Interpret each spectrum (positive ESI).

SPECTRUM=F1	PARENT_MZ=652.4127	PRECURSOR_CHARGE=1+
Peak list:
70.0656  28
87.0441  127 C4H7O2+
89.0597  1000 C4H9O2+
131.0705  30 C6H11O3+
133.0858  572 C6H13O3+
177.1123  127 C8H17O4+
Annotation: [M+NH4]+ of C28H58O15. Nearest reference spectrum HO-PEG14-OH, OCCOCCOCCOCCOCCOCCOCCOCCOCCOCCOCCOCCOCCOCCO; the fit is partial, so an isomer is as likely. Eluted at 2.0 min.

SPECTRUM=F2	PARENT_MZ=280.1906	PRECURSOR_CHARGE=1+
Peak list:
57.0703  309 C4H9+
67.0546  286 C5H7+
69.0702  253 C5H9+
81.0700  599 C6H9+
83.0857  255 C6H11+
93.0699  316 C7H9+
95.0492  268 C6H7O+
95.0854  632 C7H11+
99.0440  291 C5H7O2+
109.1014  341 C8H13+
121.1009  294 C9H13+
207.1019  1000 C12H15O3+
221.0961  277
280.1896  714 C16H26NO3+ precursor
Annotation: Ion formula C16H26NO3+; adduct and structure open. Eluted at 2.1 min.

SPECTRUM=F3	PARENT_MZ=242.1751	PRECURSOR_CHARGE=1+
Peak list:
81.0701  485 C6H9+
83.0857  203 C6H11+
95.0857  534 C7H11+
119.0856  250 C9H11+
123.0806  261 C8H11O+
137.1325  206 C10H17+
161.1325  1000 C12H17+
171.1171  220 C13H15+
179.1434  694 C12H19O+
189.1274  471 C13H17O+
207.1377  269 C13H19O2+
208.8835  366
231.9007  211
242.1749  217 C13H24NO3+ precursor
Annotation: Ion formula C13H24NO3+; adduct and structure open. Eluted at 2.2 min.

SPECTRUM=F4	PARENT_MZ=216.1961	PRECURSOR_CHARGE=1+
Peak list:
57.0704  244 C4H9+
69.0702  296 C5H9+
81.0701  504 C6H9+
83.0857  566 C6H11+
95.0856  329 C7H11+
97.1013  553 C7H13+
107.0856  357 C8H11+
121.1012  293 C9H13+
134.9540  255
151.9406  245
152.9645  503
156.1748  838 C10H22N+
163.1483  1000 C12H19+
181.1587  411 C12H21O+
Annotation: Ion formula C12H26NO2+; adduct and structure open. Eluted at 2.2 min.

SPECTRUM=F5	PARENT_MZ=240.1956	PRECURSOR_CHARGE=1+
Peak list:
57.0704  89 C4H9+
69.0703  110 C5H9+
81.0701  140 C6H9+
83.0858  88 C6H11+
93.0701  67 C7H9+
95.0857  162 C7H11+
97.1014  77 C7H13+
109.1013  77 C8H13+
121.1012  96 C9H13+
142.1591  1000 C9H20N+
177.1631  70 C13H21+
181.1707  85
194.1905  126 C13H24N+
240.1954  202 C14H26NO2+ precursor
Annotation: Best ion formula, uncertain: C14H26NO2+. Eluted at 2.2 min.

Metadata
Mass spectrometer: Q Exactive
This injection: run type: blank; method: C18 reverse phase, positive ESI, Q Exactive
Data set: ABX 3D Mouse Plates 17-21
Repository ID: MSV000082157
